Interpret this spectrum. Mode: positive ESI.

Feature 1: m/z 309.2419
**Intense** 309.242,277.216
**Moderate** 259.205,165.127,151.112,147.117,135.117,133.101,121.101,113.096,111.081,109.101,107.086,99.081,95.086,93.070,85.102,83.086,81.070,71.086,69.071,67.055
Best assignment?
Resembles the [M+H-H2O]+ spectrum of FA 18:1;O methyl ester (m/z 295.2632); the precursor differs by +O -H2. Ion formula C19H33O3+. The formula is firmer than the structure. tR 10.0 min.
Peak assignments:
- 309.242 C19H33O3+ (precursor)
- 277.216 C18H29O2+
- 259.205 C18H27O+
- 165.127 C11H17O+
- 151.112 C10H15O+
- 147.117 C11H15+
- 135.117 C10H15+
- 133.101 C10H13+
- 121.101 C9H13+
- 111.081 C7H11O+
- 109.101 C8H13+
- 107.086 C8H11+
- 99.081 C6H11O+
- 95.086 C7H11+
- 93.070 C7H9+
- 85.102 C6H13+
- 83.086 C6H11+
- 81.070 C6H9+
- 71.086 C5H11+
- 69.071 C5H9+
- 67.055 C5H7+

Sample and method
Source given for the study: environmental samples
Preparation in this study: PPL solid-phase extraction of DOM; reversed-phase LC-MS/MS, mostly positive mode, on Orbitrap instruments (Q Exactive, Q Exactive HF, LTQ Orbitrap Elite, ID-X).
Sample metadata: material: algae extract; extract: PPL solid-phase extraction; method: laboratory 9
Data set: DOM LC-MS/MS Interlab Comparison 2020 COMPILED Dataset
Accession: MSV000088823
